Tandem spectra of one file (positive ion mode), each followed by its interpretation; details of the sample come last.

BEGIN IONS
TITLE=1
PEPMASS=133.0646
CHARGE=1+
105.070 100 C8H9+ (loss of CO)
133.065 85 precursor
91.054 18 C7H7+ (loss of C2H2O)
131.086 10
79.054 7 C6H7+ (loss of C3H2O)
118.078 5
103.054 4 C8H7+ (loss of CH2O)
93.070 4
115.054 3
55.018 3
117.070 3
55.055 2
END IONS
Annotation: The ion is C9H9O+. Possibly formed in the source. Observed at 188 s.

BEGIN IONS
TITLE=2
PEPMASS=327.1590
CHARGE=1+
137.060 100 C8H9O2+ (loss of C12H14O2)
163.075 91 C10H11O2+ (loss of C10H12O2)
133.065 52 C9H9O+ (loss of C11H14O3)
131.049 22 C9H7O+ (loss of C11H16O3)
151.075 18 C9H11O2+ (loss of C11H12O2)
295.133 13 C19H19O3+ (loss of CH4O)
135.080 12 C9H11O+ (loss of C11H12O3)
327.159 11 precursor
121.065 9 C8H9O+
145.065 9 C10H9O+ (loss of C10H14O3)
103.054 8 C8H7+
263.106 7 C18H15O2+ (loss of C2H8O2)
175.075 4 C11H11O2+ (loss of C9H12O2)
157.065 4
105.070 4
235.112 3
203.106 3
147.080 3
149.060 3
189.091 3
109.065 2
177.091 2
187.075 2
171.080 2
245.097 2
107.049 2
END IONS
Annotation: The ion is C20H23O4+. Observed at 189 s.
Structure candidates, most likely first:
- Secoisolariciresinol, COc1cc(CC(CO)C(CO)Cc2ccc(O)c(OC)c2)ccc1O as [M+H-2H2O]+ 0.30
- COc1ccc2c(c1)CC(C1COc3ccc(OC)cc3C1)CO2 as [M+H]+ 0.03
- none of these 0.67

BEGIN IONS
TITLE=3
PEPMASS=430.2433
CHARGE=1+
216.123 100 C10H18NO4+
430.243 27 precursor
123.117 27 C9H15+
159.065 25 C7H11O4+
115.039 11 C5H7O3+
81.070 8 C6H9+
84.081 8 C5H10N+
102.091 7 C5H12NO+
99.044 7 C5H7O2+
176.092 4 C7H14NO4+
242.140 4
END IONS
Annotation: The ion is C21H36NO8+. Likely class: Carboxylic acids and derivatives. Observed at 189 s.

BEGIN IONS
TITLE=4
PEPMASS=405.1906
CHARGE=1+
167.070 100 C9H11O3+
193.086 22 C11H13O3+
163.075 19 C10H11O2+
161.060 9 C10H9O2+
131.049 7 C9H7O+
181.086 6 C10H13O3+
107.049 6 C7H7O+
133.065 5 C9H9O+
151.075 4
355.155 3
179.070 3
187.075 3
137.060 3
145.065 2
219.101 2
105.070 2
323.128 2
END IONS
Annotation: The ion is C22H29O7+. Observed at 189 s.

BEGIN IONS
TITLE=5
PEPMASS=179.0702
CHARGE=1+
147.044 100 C9H7O2+ coumaroyl acylium
161.060 60 C10H9O2+ (loss of H2O)
179.070 51 precursor
119.049 35 C8H7O+ (loss of C2H4O2)
55.018 27 C3H3O+ (loss of C7H8O2)
133.065 22 C9H9O+ (loss of CH2O2)
105.070 19 C8H9+ (loss of C2H2O3)
91.054 12 C7H7+ benzyl/tropylium
146.036 5
133.101 5
161.096 4
95.049 4 C6H7O+ (loss of C4H4O2)
119.085 4
123.044 3 C7H7O2+ from *c1ccc(O)c(OC)c1
137.060 3 C8H9O2+ (loss of C2H2O)
115.054 3 C9H7+ (loss of CH2O2 + H2O)
136.052 2
109.065 2
END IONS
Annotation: C10H10O3, seen as [M+H]+. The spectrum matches Coniferyl aldehyde, COc1cc(C=CC=O)ccc1O (MSI level 2). Class: Benzenoids / Phenols. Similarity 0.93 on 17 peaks. Observed at 190 s.

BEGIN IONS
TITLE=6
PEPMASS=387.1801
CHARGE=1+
167.070 100 C9H11O3+
193.086 86 C11H13O3+ (loss of C11H14O3)
163.075 75 C10H11O2+
355.154 33 C21H23O5+ (loss of CH4O)
161.060 31 C10H9O2+
181.086 29 C10H13O3+
131.049 22 C9H7O+
151.075 21 C9H11O2+
387.180 18 precursor
323.127 16 C20H19O4+ (loss of C2H8O2)
133.065 14 C9H9O+
107.049 13 C7H7O+
179.070 13 C10H11O3+
187.075 11 C12H11O2+
173.060 10 C11H9O2+
177.091 9 C11H13O2+
137.060 9 C8H9O2+
291.101 7 C19H15O3+ (loss of C3H12O3)
145.065 7 C10H9O+
205.086 6 C12H13O3+ (loss of C10H14O3)
121.065 6 C8H9O+
147.044 6 C9H7O2+
295.132 6 C19H19O3+ (loss of C3H8O3)
217.086 6 C13H13O3+ (loss of C9H14O3)
105.070 6 C8H9+
175.075 5 C11H11O2+
263.106 5
192.039 4
103.054 4 C8H7+
135.080 4
149.060 3
201.091 3
123.080 3
233.117 3
231.081 2
165.091 2
END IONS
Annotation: The ion is C22H27O6+. Observed at 190 s.

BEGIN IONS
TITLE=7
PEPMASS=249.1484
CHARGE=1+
249.148 100 precursor
189.127 34 C13H17O+ (loss of C2H4O2)
231.138 30 C15H19O2+ (loss of H2O)
191.107 30 C12H15O2+ (loss of C3H6O)
163.112 26 C11H15O+ (loss of C4H6O2)
159.081 17 C11H11O+ (loss of C4H10O2)
207.138 16 C13H19O2+ (loss of C2H2O)
123.080 15 C8H11O+ (loss of C7H10O2)
171.117 14 C13H15+ (loss of C2H6O3)
131.085 14 C10H11+ (loss of C5H10O3)
189.091 13 C12H13O2+ (loss of C3H8O)
99.044 13 C5H7O2+ (loss of C10H14O)
161.096 12 C11H13O+ (loss of C4H8O2)
187.075 12 C12H11O2+ (loss of C3H10O)
135.080 12 C9H11O+ (loss of C6H10O2)
213.128 12 C15H17O+ (loss of 2 H2O)
145.101 12 C11H13+ (loss of C4H8O3)
119.085 11 C9H11+ (loss of C6H10O3)
231.103 11
111.080 10 C7H11O+ (loss of C8H10O2)
107.086 10 C8H11+ (loss of C7H10O3)
121.065 10 C8H9O+ (loss of C7H12O2)
109.065 10 C7H9O+ (loss of C8H12O2)
105.070 10 C8H9+ (loss of C7H12O3)
95.086 9 C7H11+ (loss of C8H10O3)
203.143 9 C14H19O+ (loss of CH2O2)
139.075 9 C8H11O2+ (loss of C7H10O)
143.086 9 C11H11+ (loss of C4H10O3)
149.096 8 C10H13O+ (loss of C5H8O2)
147.117 8 C11H15+ (loss of C4H6O3)
157.101 8 C12H13+ (loss of C3H8O3)
97.065 8 C6H9O+ (loss of C9H12O2)
204.078 8
127.075 8 C7H11O2+ (loss of C8H10O)
133.101 7 C10H13+ (loss of C5H8O3)
81.070 7 C6H9+ (loss of C9H12O3)
END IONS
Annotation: The ion is C15H21O3+. Observed at 191 s.

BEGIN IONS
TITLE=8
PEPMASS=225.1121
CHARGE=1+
189.091 100 C12H13O2+ (loss of 2 H2O)
161.096 40 C11H13O+ (loss of CH2O2 + H2O)
179.107 37 C11H15O2+ (loss of CH2O2)
107.049 37 C7H7O+ (loss of C5H10O3)
207.102 36 C12H15O3+ (loss of H2O)
171.080 34 C12H11O+ (loss of 3 H2O)
133.101 26 C10H13+ (loss of C2H4O4)
225.112 26 precursor
95.049 22 C6H7O+ (loss of C6H10O3)
207.137 16
143.085 11 C11H11+ (loss of CH6O4)
123.080 10 C8H11O+ (loss of C4H6O3)
67.055 10 C5H7+ (loss of C7H10O4)
119.086 8 C9H11+ (loss of C3H6O4)
107.086 8 C8H11+ (loss of C4H6O4)
147.080 6 C10H11O+ (loss of C2H6O3)
81.070 6 C6H9+ (loss of C6H8O4)
91.054 6 C7H7+ (loss of C5H10O4)
105.070 6 C8H9+ (loss of C4H8O4)
79.054 5 C6H7+ (loss of C6H10O4)
145.065 5 C10H9O+ (loss of C2H8O3)
99.044 5 C5H7O2+ (loss of C7H10O2)
137.096 5 C9H13O+ (loss of C3H4O3)
151.112 5 C10H15O+ (loss of C2H2O3)
55.018 4 C3H3O+ (loss of C9H14O3)
117.070 4
93.070 3
71.049 3
149.096 3
129.070 3
153.070 3
95.085 3
133.065 3
97.065 3
128.062 3
121.028 3
END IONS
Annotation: Likely formula C12H16O4 ([M+H]+, ion C12H17O4+). Observed at 191 s.

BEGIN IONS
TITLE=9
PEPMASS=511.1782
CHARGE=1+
511.178 100 precursor
317.084 27 C11H18NaO9+ (loss of C11H14O3)
216.076 14 C11H13NaO3+•
217.083 5 C11H14NaO3+
167.070 3 C9H11O3+
127.036 2 C4H8NaO3+
137.060 2 C8H9O2+
379.136 2 C17H24NaO8+ (loss of C5H8O4)
169.047 2 C6H10NaO4+
201.051 2 C10H10NaO3+
185.042 2 C6H10NaO5+
215.052 2 C7H12NaO6+
229.068 1 C8H14NaO6+
347.009 1
81.991 1
173.042 1 C5H10NaO5+
264.273 1
END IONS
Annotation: Likely formula C22H32O12 ([M+Na]+, ion C22H32NaO12+). Likely class: Organooxygen compounds. Observed at 193 s.
Structure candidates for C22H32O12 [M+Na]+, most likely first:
- C=CCc1cc(OC)c(OC2OC(COC3OCC(O)(CO)C3O)C(O)C(O)C2O)c(OC)c1 (in silico) 0.06
- CC=Cc1cc(OC)c(OC2OC(COC3OCC(O)C(O)C3O)C(O)C(O)C2O)c(OC)c1 0.04
- none of these 0.90

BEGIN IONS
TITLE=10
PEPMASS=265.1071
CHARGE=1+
173.060 100 C11H9O2+ (loss of C3H8O3)
205.086 63 C12H13O3+ (loss of C2H4O2)
145.065 46 C10H9O+ (loss of C4H8O4)
190.062 38 C11H10O3+•
217.086 37 C13H13O3+ (loss of CH4O2)
117.070 14 C9H9+ (loss of C5H8O5)
203.070 12 C12H11O3+ (loss of C2H6O2)
207.101 8 C12H15O3+ (loss of C2H2O2)
187.075 5 C12H11O2+ (loss of C2H6O3)
99.044 5 C5H7O2+ (loss of C9H10O3)
235.096 4 C13H15O4+ (loss of CH2O)
147.080 4 C10H11O+ (loss of C4H6O4)
161.096 4
155.060 3
159.080 3
167.070 3
247.095 3
189.091 3
115.054 3
219.102 3
119.085 2
131.085 2
175.075 2
247.132 2
157.065 2
156.057 2
129.070 2
END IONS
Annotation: The ion is C14H17O5+. Observed at 193 s.

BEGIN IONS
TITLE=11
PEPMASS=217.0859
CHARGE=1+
217.086 100 precursor
156.057 39 C11H8O+•
202.062 21 C12H10O3+•
184.052 9 C12H8O2+•
128.062 3
174.067 2
173.059 2 C11H9O2+ (loss of C2H4O)
END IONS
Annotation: The ion is C13H13O3+. Possibly formed in the source. Observed at 193 s.

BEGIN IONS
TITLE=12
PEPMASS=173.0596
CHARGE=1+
145.065 100 C10H9O+ (loss of CO)
173.060 91
117.070 81 C9H9+ (loss of C2O2)
115.054 72 C9H7+ (loss of C2H2O2)
155.060 31
131.085 10
161.060 8
145.101 7
103.054 6 C8H7+ (loss of C3H2O2)
91.054 6 C7H7+ (loss of C4H2O2)
143.049 3
130.041 3
127.054 3
102.046 2
158.109 2
END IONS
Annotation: The ion is C11H9O2+. Observed at 195 s.

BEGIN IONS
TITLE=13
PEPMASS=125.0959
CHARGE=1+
125.096 100 precursor
55.055 80 C4H7+ (loss of C4H6O)
81.070 42 C6H9+ (loss of C2H4O)
97.101 39 C7H13+ (loss of CO)
79.054 26 C6H7+ (loss of C2H6O)
107.085 22 C8H11+ (loss of H2O)
69.070 22 C5H9+ (loss of C3H4O)
67.055 16 C5H7+ (loss of C3H6O)
55.018 13 C3H3O+ (loss of C5H10)
83.049 13 C5H7O+ (loss of C3H6)
69.034 11 C4H5O+ (loss of C4H8)
83.086 9 C6H11+ (loss of C2H2O)
97.065 4 C6H9O+ (loss of C2H4)
56.965 3
91.054 3
84.960 3
57.034 3
105.070 3
95.085 2
109.065 2
END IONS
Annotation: The ion is C8H13O+. Observed at 195 s.

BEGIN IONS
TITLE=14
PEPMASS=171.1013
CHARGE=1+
55.055 100 C4H7+ (loss of C5H8O3)
97.101 96 C7H13+ (loss of C2H2O3)
83.086 61 C6H11+ (loss of C3H4O3)
156.093 42
125.096 37 C8H13O+ (loss of CH2O2)
107.085 33 C8H11+ (loss of CH2O2 + H2O)
79.054 29 C6H7+ (loss of C3H8O3)
143.086 28
81.070 25 C6H9+ (loss of C3H6O3)
67.055 24 C5H7+ (loss of C4H8O3)
69.070 19 C5H9+ (loss of C4H6O3)
95.049 14 C6H7O+ (loss of C3H8O2)
69.034 12 C4H5O+ (loss of C5H10O2)
111.080 12 C7H11O+ (loss of C2H4O2)
109.065 11 C7H9O+ (loss of C2H6O2)
89.071 11
55.018 11 C3H3O+ (loss of C6H12O2)
93.070 10 C7H9+ (loss of C2H6O3)
128.062 10
129.070 10
135.080 9 C9H11O+ (loss of 2 H2O)
72.045 9
83.049 8 C5H7O+ (loss of C4H8O2)
153.090 8 C9H13O2+ (loss of H2O)
57.070 7 C4H9+ (loss of C5H6O3)
85.065 6 C5H9O+ (loss of C4H6O2)
111.044 6 C6H7O2+ (loss of C3H8O)
101.023 5 C4H5O3+ (loss of C5H10)
91.054 5 C7H7+ (loss of C2H8O3)
115.054 5
105.069 4 C8H9+ (loss of CH6O3)
141.070 4
99.045 4
142.078 4
139.039 4
97.007 4
END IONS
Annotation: The ion is C9H15O3+. Likely class: Lactones. Observed at 197 s.

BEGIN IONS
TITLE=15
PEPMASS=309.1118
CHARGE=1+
211.075 100 C14H11O2+ (loss of C5H6O2)
291.101 34 C19H15O3+ (loss of H2O)
263.106 28 C18H15O2+ (loss of CH2O2)
205.122 19
291.157 19
83.049 17 C5H7O+
245.095 17 C18H13O+ (loss of CH2O2 + H2O)
109.065 16 C7H9O+
99.044 16 C5H7O2+
291.195 16
199.076 14 C13H11O2+ (loss of C6H6O2)
163.111 13
125.096 12
123.080 12 C8H11O+ (loss of C11H6O3)
95.049 12 C6H7O+
135.080 10 C9H11O+ (loss of C10H6O3)
165.090 9
223.132 9
71.049 9 C4H7O+
181.122 9
85.028 9 C4H5O2+
153.091 9
273.090 9 C19H13O2+ (loss of 2 H2O)
149.096 8
119.085 8 C9H11+ (loss of C10H6O4)
95.085 8 C7H11+
133.101 8
249.090 8 C17H13O2+ (loss of C2H4O2)
121.101 7
125.059 7 C7H9O2+ (loss of C12H8O2)
93.070 7 C7H9+
273.148 7
127.111 7
273.184 7
245.069 7
69.034 7 C4H5O+
END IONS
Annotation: The ion is C19H17O4+. Observed at 197 s.

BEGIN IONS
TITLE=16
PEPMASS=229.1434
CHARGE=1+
109.101 100 C8H13+ (loss of C4H8O4)
67.055 63 C5H7+ (loss of C7H14O4)
229.143 33 precursor
173.117 25 C9H17O3+ (loss of C3H4O)
57.034 14 C3H5O+ (loss of C9H16O3)
155.107 10 C9H15O2+ (loss of C3H6O2)
135.044 9
119.085 8 C9H11+ (loss of C3H10O4)
81.070 7 C6H9+ (loss of C6H12O4)
107.049 7 C7H7O+ (loss of C5H14O3)
95.085 7 C7H11+ (loss of C5H10O4)
91.054 6 C7H7+ (loss of C5H14O4)
137.096 6 C9H13O+ (loss of C3H8O3)
83.086 5 C6H11+ (loss of C6H10O4)
119.049 4 C8H7O+ (loss of C4H14O3)
111.080 4 C7H11O+ (loss of C5H10O3)
59.050 4 C3H7O+ (loss of C9H14O3)
71.049 4
93.070 4
55.055 3
85.065 2
END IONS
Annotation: Likely formula C12H20O4 ([M+H]+, ion C12H21O4+). Observed at 197 s.

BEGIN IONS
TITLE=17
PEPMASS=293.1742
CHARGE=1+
293.173 100 precursor
125.060 35 C7H9O2+ (loss of C10H16O2)
275.164 27 C17H23O3+ (loss of H2O)
99.044 26 C5H7O2+ (loss of C12H18O2)
163.112 25 C11H15O+ (loss of C6H10O3)
107.085 22 C8H11+ (loss of C9H14O4)
119.085 19 C9H11+ (loss of C8H14O4)
149.096 18 C10H13O+ (loss of C7H12O3)
125.096 17 C8H13O+ (loss of C9H12O3)
109.101 17 C8H13+ (loss of C9H12O4)
71.049 17 C4H7O+
209.117 17 C12H17O3+ (loss of C5H8O)
207.101 16 C12H15O3+ (loss of C5H10O)
153.091 15 C9H13O2+ (loss of C8H12O2)
121.101 15
145.101 14 C11H13+ (loss of C6H12O4)
93.070 14 C7H9+
95.086 14 C7H11+ (loss of C10H14O4)
123.080 14 C8H11O+ (loss of C9H14O3)
137.096 14 C9H13O+ (loss of C8H12O3)
81.070 12 C6H9+
109.065 12 C7H9O+ (loss of C10H16O3)
135.080 12 C9H11O+ (loss of C8H14O3)
105.070 12 C8H9+ (loss of C9H16O4)
165.091 12 C10H13O2+ (loss of C7H12O2)
181.122 11 C11H17O2+ (loss of C6H8O2)
95.049 11 C6H7O+ (loss of C11H18O3)
147.117 11 C11H15+ (loss of C6H10O4)
121.065 11 C8H9O+ (loss of C9H16O3)
69.034 11 C4H5O+
83.049 10 C5H7O+
97.065 10 C6H9O+ (loss of C11H16O3)
135.117 10 C10H15+ (loss of C7H10O4)
233.153 10 C15H21O2+ (loss of C2H4O2)
133.101 10 C10H13+ (loss of C7H12O4)
275.199 10
END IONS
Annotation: The ion is C17H25O4+. Observed at 198 s.

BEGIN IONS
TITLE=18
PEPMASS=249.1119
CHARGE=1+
249.112 100 precursor
159.080 26 C11H11O+ (loss of C3H6O3)
187.075 22 C12H11O2+ (loss of C2H6O2)
131.085 13 C10H11+ (loss of C4H6O4)
204.078 12 C12H12O3+•
189.091 11 C12H13O2+ (loss of C2H4O2)
161.096 9 C11H13O+ (loss of C3H4O3)
231.102 9 C14H15O3+ (loss of H2O)
129.070 8 C10H9+ (loss of C4H8O4)
163.112 8 C11H15O+ (loss of C3H2O3)
189.127 6
157.065 6 C11H9O+ (loss of C3H8O3)
191.106 6 C12H15O2+ (loss of C2H2O2)
171.080 5 C12H11O+ (loss of C2H6O3)
231.137 5
216.078 4 C13H12O3+•
143.085 4 C11H11+ (loss of C3H6O4)
221.117 4 C13H17O3+ (loss of CO)
199.075 4 C13H11O2+ (loss of CH6O2)
170.072 4 C12H10O+•
141.070 3 C11H9+ (loss of C3H8O4)
145.065 3 C10H9O+ (loss of C4H8O3)
173.060 3 C11H9O2+ (loss of C3H8O2)
123.080 3 C8H11O+ (loss of C6H6O3)
144.057 3 C10H8O+•
128.062 3
219.101 2 C13H15O3+ (loss of CH2O)
133.101 2 C10H13+ (loss of C4H4O4)
171.117 2 C13H15+ (loss of CH2O4)
105.070 2 C8H9+ (loss of C6H8O4)
145.101 2 C11H13+ (loss of C3H4O4)
107.085 2 C8H11+ (loss of C6H6O4)
111.080 2 C7H11O+ (loss of C7H6O3)
207.138 2
135.080 2 C9H11O+ (loss of C5H6O3)
121.065 2 C8H9O+ (loss of C6H8O3)
END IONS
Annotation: The ion is C14H17O4+. Observed at 200 s.

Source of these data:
Source given for the study: environmental samples
Acquired on: Q Exactive
Method: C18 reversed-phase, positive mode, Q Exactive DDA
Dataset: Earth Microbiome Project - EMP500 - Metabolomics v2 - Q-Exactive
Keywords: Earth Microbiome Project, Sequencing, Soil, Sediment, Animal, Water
